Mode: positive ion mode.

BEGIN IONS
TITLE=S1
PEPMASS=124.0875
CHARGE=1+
68.0499 1 C4H6N+ loss of C2H4N2
81.0451 2 C4H5N2+ loss of C2H5N
82.0529 4
83.0607 13 C4H7N2+ loss of C2H3N
84.0447 6
96.0685 1
97.0764 1 C5H9N2+ loss of HCN
107.0607 2 C6H7N2+ loss of NH3
124.0875 100 precursor
END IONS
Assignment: The ion is C6H10N3+. tR 403 s.

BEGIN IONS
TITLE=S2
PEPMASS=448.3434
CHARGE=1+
110.0716 4
128.0711 22 C6H10NO2+
136.0625 8
156.0772 3
180.1027 4 C10H14NO2+
255.2118 4
273.2221 4
325.1551 15
430.3326 100 C27H44NO3+ loss of H2O
431.3358 33
432.3391 4
END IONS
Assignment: The ion is C27H46NO4+. Class: Steroids and steroid derivatives. tR 212 s.

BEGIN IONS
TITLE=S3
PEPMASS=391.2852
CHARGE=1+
107.0858 19 C8H11+
145.1017 19 C11H13+
147.1174 34 C11H15+
149.0238 45
161.1328 36 C12H17+
201.1646 18 C15H21+ loss of C9H18O4
215.1799 34 C16H23+ loss of C8H16O4
309.2583 63 C23H33+ loss of CH6O4
327.2689 77 C23H35O+ loss of CH2O2 + H2O
328.2723 23
337.2534 43 C24H33O+ loss of 3 H2O
355.2639 100 C24H35O2+ loss of 2 H2O
356.2674 30
373.2745 54 C24H37O3+ loss of H2O
END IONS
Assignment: Neutral formula C24H38O4 ([M+H]+); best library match 12-Ketolithocholic acid, SMILES C12CCC(C(C)CCC(=O)O)C1(C)C(=O)CC1C2CCC2CC(O)CCC21C. A positional isomer or stereoisomer could give the same spectrum. Class: Lipids and lipid-like molecules / Steroids and steroid derivatives. tR 268 s.

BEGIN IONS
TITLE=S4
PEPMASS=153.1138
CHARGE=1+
70.0656 19 C4H8N+ loss of C3H5N3
71.0608 9 C3H7N2+ loss of C4H6N2
72.0812 14 C4H10N+ loss of C3H3N3
85.0763 12 C4H9N2+ loss of C3H4N2
95.0606 20 C5H7N2+ loss of C2H6N2
109.0763 10 C6H9N2+ loss of CH4N2
110.0716 51 C5H8N3+ loss of C2H5N
111.0795 99
111.0920 39 C6H11N2+ loss of CH2N2
112.0873 90 C5H10N3+ loss of C2H3N
113.1076 12 C6H13N2+ loss of CN2
114.1030 12 C5H12N3+ loss of C2HN
136.0875 30 C7H10N3+ loss of NH3
153.1139 100 precursor
END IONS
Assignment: The ion is C7H13N4+. tR 405 s.

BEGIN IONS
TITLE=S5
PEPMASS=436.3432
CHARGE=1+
81.0703 34 C6H9+
91.8878 30
99.0806 34 C6H11O+
109.1015 44 C8H13+
133.1019 37 C10H13+
135.1174 29 C10H15+
144.0813 61
145.1018 34 C11H13+
180.1026 100 C10H14NO2+
309.2585 43 C23H33+ loss of C3H13NO4
355.2639 50 C24H35O2+ loss of C2H11NO2
373.2751 50 C24H37O3+ loss of C2H9NO
391.2845 30 C24H39O4+ loss of C2H7N
436.3417 32 precursor
END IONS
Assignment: The ion is C26H46NO4+. tR 280 s.

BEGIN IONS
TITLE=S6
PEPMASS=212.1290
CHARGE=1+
55.0549 33 C4H7+ loss of C7H11NO3
83.0859 53 C6H11+ loss of C5H7NO3
88.0760 12 C4H10NO+ loss of C7H8O2
97.1014 9 C7H13+ loss of C4H5NO3
98.0603 8 C5H8NO+ loss of C6H10O2
124.1127 12 C8H14N+ loss of C3H4O3
126.0919 100 C7H12NO+ loss of C4H6O2
129.0485 11
138.1284 9 C9H16N+ loss of C2H2O3
145.0433 18
166.1233 21 C10H16NO+ loss of CH2O2
194.1185 38 C11H16NO2+ loss of H2O
195.1322 10
212.1289 47 precursor
END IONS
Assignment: The ion is C11H18NO3+. tR 194 s.

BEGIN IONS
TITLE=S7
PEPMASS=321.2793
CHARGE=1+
55.0548 26 C4H7+
67.0547 69 C5H7+
69.0704 37 C5H9+
81.0702 87 C6H9+
83.0859 28 C6H11+
87.0443 29 C4H7O2+
93.0701 49 C7H9+
95.0858 100 C7H11+
107.0858 32 C8H11+
109.1016 55 C8H13+
113.0600 36 C6H9O2+
121.1015 32 C9H13+
133.1018 26 C10H13+ loss of C11H24O2
321.2794 25 precursor
END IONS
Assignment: The ion is C21H37O2+. tR 402 s.

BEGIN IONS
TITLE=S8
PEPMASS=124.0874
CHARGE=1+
81.0451 2 C4H5N2+ loss of C2H5N
82.0529 2
83.0607 11 C4H7N2+ loss of C2H3N
84.0447 8
97.0763 1 C5H9N2+ loss of HCN
107.0607 2 C6H7N2+ loss of NH3
124.0874 100 precursor
END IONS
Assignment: The ion is C6H10N3+. tR 392 s.

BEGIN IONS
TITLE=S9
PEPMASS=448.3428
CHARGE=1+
81.0702 18 C6H9+
85.0650 13 C5H9O+
91.8877 16
133.0653 13 C9H9O+
136.0624 18
147.1176 11 C11H15+
180.1025 62 C10H14NO2+
255.2113 30 C19H27+ loss of C8H19NO4
273.2211 35
305.1869 17
404.2919 27
430.3324 100 C27H44NO3+ loss of H2O
431.3372 26
448.3428 54 precursor
END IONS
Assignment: The ion is C27H46NO4+. tR 225 s.

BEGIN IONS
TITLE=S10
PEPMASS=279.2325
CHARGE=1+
57.0706 10 C4H9+
64.9781 15
67.0547 77 C5H7+
69.0704 17 C5H9+
81.0702 100 C6H9+ loss of C12H22O2
90.9770 9
93.0703 10 C7H9+ loss of C11H22O2
95.0858 95 C7H11+ loss of C11H20O2
109.1016 97 C8H13+ loss of C10H18O2
110.1052 10
121.1021 12 C9H13+ loss of C9H18O2
123.1173 39 C9H15+ loss of C9H16O2
149.0240 20
279.2322 30 precursor
END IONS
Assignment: The ion is C18H31O2+. Class: Fatty Acyls. tR 387 s.

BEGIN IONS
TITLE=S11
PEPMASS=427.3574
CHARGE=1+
67.0547 25 C5H7+
69.0704 18 C5H9+
81.0702 32 C6H9+
83.0859 16 C6H11+
93.0702 28 C7H9+
95.0857 27 C7H11+
107.0859 26 C8H11+
109.1016 19 C8H13+
135.1174 22 C10H15+
137.0604 48 C8H9O2+
149.0964 19 C10H13O+
165.0915 100 C10H13O2+
203.1076 34 C13H15O2+
361.2725 25
END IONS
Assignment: The ion is C29H47O2+. Class: Prenol lipids. tR 380 s.

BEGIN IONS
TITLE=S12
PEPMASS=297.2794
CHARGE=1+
57.0705 49 C4H9+
67.0547 25 C5H7+
69.0703 19 C5H9+
71.0860 34 C5H11+
81.0702 36 C6H9+
83.0859 43 C6H11+
87.0443 50 C4H7O2+
95.0858 56 C7H11+
97.1016 33 C7H13+
109.1016 25 C8H13+ loss of C11H24O2
121.1016 23 C9H13+ loss of C10H24O2
256.2642 40
279.2692 20 C19H35O+ loss of H2O
297.2792 100 precursor
END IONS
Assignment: Likely formula C19H36O2 ([M+H]+, ion C19H37O2+). tR 388 s.

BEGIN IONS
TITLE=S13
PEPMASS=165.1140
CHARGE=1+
59.0609 10 C2H7N2+ loss of C6H6N2
83.0607 20 C4H7N2+ loss of C4H6N2
84.9600 15
107.0607 41 C6H7N2+ loss of C2H6N2
120.0813 31
124.0875 100 C6H10N3+ loss of C2H3N
125.0715 11
125.0829 4
125.0909 4
148.0875 55 C8H10N3+ loss of NH3
149.0715 5
149.0908 4
165.1140 34 precursor
END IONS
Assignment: The ion is C8H13N4+. tR 388 s.

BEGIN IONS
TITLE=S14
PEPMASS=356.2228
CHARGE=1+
57.0705 19 C4H9+
67.0547 9 C5H7+
74.0969 61 C4H12N+
123.0421 8
133.1019 22 C10H13+
135.0446 100 C8H7O2+
135.1174 62 C10H15+
149.0238 9 C8H5O3+
215.1074 7 C14H15O2+ loss of C8H15NO
234.1858 22 C15H24NO+ loss of C7H6O2
255.1383 34 C17H19O2+ loss of C5H11NO
256.1424 8
257.1518 42
356.2229 44 precursor
END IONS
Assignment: The ion is C22H30NO3+. Class: Benzodioxoles. tR 327 s.

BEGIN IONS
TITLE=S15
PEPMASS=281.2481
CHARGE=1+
55.0548 41 C4H7+
57.0705 45 C4H9+
67.0547 27 C5H7+
69.0703 100 C5H9+
81.0702 56 C6H9+
83.0858 75 C6H11+ loss of C12H22O2
95.0857 56 C7H11+ loss of C11H22O2
97.1014 90 C7H13+ loss of C11H20O2
109.1015 44 C8H13+ loss of C10H20O2
111.1171 39 C8H15+ loss of C10H18O2
121.1017 35 C9H13+ loss of C9H20O2
161.1329 28
245.2270 52 C18H29+ loss of 2 H2O
263.2375 36 C18H31O+ loss of H2O
END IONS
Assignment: The ion is C18H33O2+. tR 398 s.

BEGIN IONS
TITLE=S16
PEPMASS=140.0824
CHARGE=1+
56.0501 4
57.0453 5 C2H5N2+ loss of C4H5NO
58.0293 10 C2H4NO+ loss of C4H6N2
59.0610 8 C2H7N2+ loss of C4H3NO
71.0608 4
74.0968 16
81.0451 5 C4H5N2+ loss of C2H5NO
97.0764 5 C5H9N2+ loss of HNCO
98.0716 100 C4H8N3+ loss of C2H2O
99.0556 20 C4H7N2O+ loss of C2H3N
99.0749 4
100.0872 5
122.0717 44 C6H8N3+ loss of H2O
140.0824 42 precursor
END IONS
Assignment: Likely formula C6H9N3O ([M+H]+, ion C6H10N3O+). Class: Organonitrogen compounds. tR 403 s.

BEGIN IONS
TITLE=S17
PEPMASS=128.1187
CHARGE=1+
58.0658 6 C3H8N+ loss of C3H6N2
59.0610 12 C2H7N2+ loss of C4H7N
60.0450 6
70.0656 42 C4H8N+ loss of C2H6N2
72.0812 4
82.0654 5 C5H8N+ loss of CH6N2
83.0607 5 C4H7N2+ loss of C2H7N
84.0447 5
85.0763 29 C4H9N2+ loss of C2H5N
86.0603 6
100.0873 3
111.0921 100 C6H11N2+ loss of NH3
112.0955 6
128.1187 14 precursor
END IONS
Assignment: The ion is C6H14N3+. tR 401 s.
Chance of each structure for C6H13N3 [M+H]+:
  2-(2-methyl-4,5-dihydroimidazol-1-yl)ethanamine, CC1=NCCN1CCN: 10%
  other: 90%

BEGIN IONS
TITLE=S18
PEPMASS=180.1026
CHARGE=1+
96.9721 3
111.9688 13
112.9673 4
120.0813 14 C8H10N+ loss of C2H4O2
121.0890 5 C8H11N+•
121.1017 2 C9H13+ loss of CHNO2
123.0808 5 C8H11O+ loss of C2H3NO
138.0920 3 C8H12NO+ loss of C2H2O
139.9640 3
140.9625 3
152.0536 2
157.9743 2
162.0918 7 C10H12NO+ loss of H2O
180.1026 100 precursor
END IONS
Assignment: The ion is C10H14NO2+. Possibly formed in the source. tR 210 s.

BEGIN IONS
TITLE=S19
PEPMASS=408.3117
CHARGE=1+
145.1017 39 C11H13+
149.1329 16 C11H17+
199.1489 8 C15H19+
201.1646 9 C15H21+
213.1644 8 C16H21+ loss of C8H21NO4
215.1799 13 C16H23+ loss of C8H19NO4
309.2583 100 C23H33+ loss of CH9NO4
310.2617 29
337.2533 23 C24H33O+ loss of H9NO3
355.2639 67 C24H35O2+ loss of 2 H2O + NH3
356.2674 20
373.2745 63 C24H37O3+ loss of H2O + NH3
374.2778 20
391.2851 17 C24H39O4+ loss of NH3
END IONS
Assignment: C24H38O4, [M+NH4]+: 12-Ketolithocholic acid or an isomer (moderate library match). CC(CCC(=O)O)C1CCC2C3CCC4CC(O)CCC4(C)C3CC(=O)C12C. tR 278 s.

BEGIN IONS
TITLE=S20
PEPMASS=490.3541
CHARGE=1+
70.0656 13 C4H8N+
121.0653 14 C8H9O+
147.1174 9 C11H15+
161.0966 9 C11H13O+
161.1328 10 C12H17+
255.2114 40 C19H27+
256.2145 8
273.2220 49 C19H29O+
274.2255 10
383.2955 26 C26H39O2+ loss of C3H9NO3
412.3220 17 C27H42NO2+ loss of C2H6O3
430.3328 100 C27H44NO3+ loss of C2H4O2
431.3362 29
490.3539 50 precursor
END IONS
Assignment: The ion is C29H48NO5+. tR 248 s.

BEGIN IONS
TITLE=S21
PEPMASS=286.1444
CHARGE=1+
67.0547 5
69.0704 5 C5H9+
81.0703 6
86.0966 4 C5H12N+
95.0858 7
109.1015 4
112.0760 6 C6H10NO+ loss of C11H10O2
135.0446 20 C8H7O2+ loss of C9H13NO
143.0497 7 C10H7O+ loss of C7H13NO2
171.0447 5 C11H7O2+ loss of C6H13NO
173.0603 5 C11H9O2+ loss of C6H11NO
201.0556 100 C12H9O3+ loss of C5H11N
202.0589 13
286.1445 67 precursor
END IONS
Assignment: [M+H]+ of Piperine (C17H19NO3); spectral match. N1(C(=O)C=CC=Cc2ccc3c(c2)OCO3)CCCCC1. Class: Alkaloids and derivatives. tR 286 s.

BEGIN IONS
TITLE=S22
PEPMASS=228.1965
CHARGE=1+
55.0549 21 C4H7+ loss of C9H19NO2
67.0548 28 C5H7+ loss of C8H19NO2
69.0704 20 C5H9+ loss of C8H17NO2
81.0702 44 C6H9+ loss of C7H17NO2
83.0859 42 C6H11+ loss of C7H15NO2
95.0858 100 C7H11+ loss of C6H15NO2
97.1015 27 C7H13+ loss of C6H13NO2
109.1016 66 C8H13+ loss of C5H13NO2
119.0860 17 C9H11+ loss of C4H15NO2
133.1018 23 C10H13+ loss of C3H13NO2
147.1174 16 C11H15+ loss of C2H11NO2
175.1488 67 C13H19+ loss of 2 H2O + NH3
193.1596 26 C13H21O+ loss of H2O + NH3
228.1965 11 precursor
END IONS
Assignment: The ion is C13H26NO2+. Class: Fatty Acyls. tR 243 s.

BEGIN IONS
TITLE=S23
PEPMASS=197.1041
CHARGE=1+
70.0656 11 C4H8N+ loss of C4H5N3O2
85.0763 13 C4H9N2+ loss of C4H4N2O2
110.0716 25 C5H8N3+ loss of C3H5NO2
111.0920 14 C6H11N2+ loss of C2H2N2O2
112.0873 19 C5H10N3+ loss of C3H3NO2
113.0825 55 C4H9N4+ loss of C4H4O2
137.0828 82 C6H9N4+ loss of C2H4O2
138.1031 15 C7H12N3+ loss of CHNO2
151.0984 17 C7H11N4+ loss of CH2O2
153.1142 12 C7H13N4+ loss of CO2
155.0932 63 C6H11N4O+ loss of C2H2O
158.0591 10
179.0933 100 C8H11N4O+ loss of H2O
197.1042 20 precursor
END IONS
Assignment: Likely formula C8H12N4O2 ([M+H]+, ion C8H13N4O2+). tR 411 s.

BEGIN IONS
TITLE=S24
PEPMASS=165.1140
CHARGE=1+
59.0610 9 C2H7N2+ loss of C6H6N2
83.0607 19 C4H7N2+ loss of C4H6N2
84.9600 30
107.0607 43 C6H7N2+ loss of C2H6N2
120.0812 38
124.0874 100 C6H10N3+ loss of C2H3N
125.0714 12
125.0907 3
148.0874 48 C8H10N3+ loss of NH3
149.0714 4
149.0909 5
165.1140 28 precursor
END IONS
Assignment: The ion is C8H13N4+. tR 377 s.

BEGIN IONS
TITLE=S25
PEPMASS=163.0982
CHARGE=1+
54.0345 33 C3H4N+ loss of C5H7N3
81.0450 31 C4H5N2+ loss of C4H6N2
82.0528 37
83.0606 8 C4H7N2+ loss of C4H4N2
97.0763 8 C5H9N2+ loss of C3H2N2
107.0607 12 C6H7N2+ loss of C2H4N2
121.0638 13 C6H7N3+•
122.0717 100 C6H8N3+ loss of C2H3N
123.0794 50 C6H9N3+•
124.0873 14 C6H10N3+ loss of C2HN
136.0876 25 C7H10N3+ loss of HCN
140.0824 13
148.0874 20
163.0982 62 precursor
END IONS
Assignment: The ion is C8H11N4+. tR 405 s.

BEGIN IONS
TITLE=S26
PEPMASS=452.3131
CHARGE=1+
67.0547 7 C5H7+
81.0704 9 C6H9+
84.0811 6 C5H10N+
95.0606 9 C5H7N2+
95.0856 7 C7H11+
107.0858 6 C8H11+
109.1015 9 C8H13+
110.0717 71 C5H8N3+
156.0771 33 C6H10N3O2+
180.1026 20 C10H14NO2+
327.1349 17
406.3080 21 C23H40N3O3+ loss of CH2O2
435.2861 8 C24H39N2O5+ loss of NH3
452.3130 100 precursor
END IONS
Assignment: Likely formula C24H41N3O5 ([M+H]+, ion C24H42N3O5+). tR 215 s.
Chance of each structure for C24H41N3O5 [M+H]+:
  O=C(O)CCCCCCCCCCCCCCCCC(=O)NC(Cc1cnc[nH]1)C(=O)O (in silico): 14%
  O=C(CCCCCCCC1OC1CCCCCCCCO)NC(Cc1cnc[nH]1)C(=O)O (in silico): 7%
  other: 79%

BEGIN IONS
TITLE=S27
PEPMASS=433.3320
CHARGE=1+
85.0651 7 C5H9O+
113.0602 6 C6H9O2+
147.1174 8 C11H15+
159.1174 5 C12H15+
161.1328 28 C12H17+
179.0378 7
255.2113 35 C19H27+ loss of C8H18O4
256.2148 8
273.2219 100 C19H29O+ loss of C8H16O3
274.2252 22
357.2795 7 C24H37O2+ loss of C3H8O2
415.3216 19 C27H43O3+ loss of H2O
416.3243 5
433.3324 9 precursor
END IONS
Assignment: Likely formula C27H44O4 ([M+H]+, ion C27H45O4+). tR 341 s.

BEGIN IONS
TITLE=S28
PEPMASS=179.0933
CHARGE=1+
95.0606 17 C5H7N2+ loss of C3H4N2O
120.0562 3
137.0828 100 C6H9N4+ loss of C2H2O
138.0860 7
139.0985 4
161.0826 4 C8H9N4+ loss of H2O
179.0933 19 precursor
END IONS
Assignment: The ion is C8H11N4O+. tR 404 s.

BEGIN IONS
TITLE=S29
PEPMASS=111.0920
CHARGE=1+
54.0345 3 C3H4N+ loss of C3H7N
68.0500 8 C4H6N+ loss of C2H5N
69.0452 14 C3H5N2+ loss of C3H6
70.0530 4
70.0656 28 C4H8N+ loss of C2H3N
71.0608 6 C3H7N2+ loss of C3H4
83.0607 17 C4H7N2+ loss of C2H4
85.0763 5 C4H9N2+ loss of C2H2
87.0043 6
88.0045 10
89.0022 5
95.0606 5 C5H7N2+ loss of CH4
97.0098 3
111.0920 100 precursor
END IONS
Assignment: The ion is C6H11N2+. tR 404 s.

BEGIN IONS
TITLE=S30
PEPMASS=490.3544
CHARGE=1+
81.0702 15 C6H9+
123.0810 27 C8H11O+
135.0810 76 C9H11O+
147.0810 41 C10H11O+
149.0964 41 C10H13O+
161.1329 37 C12H17+
180.1028 25 C10H14NO2+
255.2113 44 C19H27+
273.2219 100 C19H29O+
274.2256 21
348.1449 15
412.3221 60 C27H42NO2+ loss of C2H6O3
413.3267 23
443.3176 23 C28H43O4+ loss of CH5NO
END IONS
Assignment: The ion is C29H48NO5+. Class: Steroids and steroid derivatives. tR 220 s.

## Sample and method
Source: Homo sapiens
Instrument: Q Exactive
Study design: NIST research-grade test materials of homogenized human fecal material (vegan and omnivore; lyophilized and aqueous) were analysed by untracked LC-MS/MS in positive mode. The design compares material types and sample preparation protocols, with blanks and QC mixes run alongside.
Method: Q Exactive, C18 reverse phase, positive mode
Treatment: vegan diet
Material: feces
Material form: aqueous
Extract: methanol-water (1:1)
Study: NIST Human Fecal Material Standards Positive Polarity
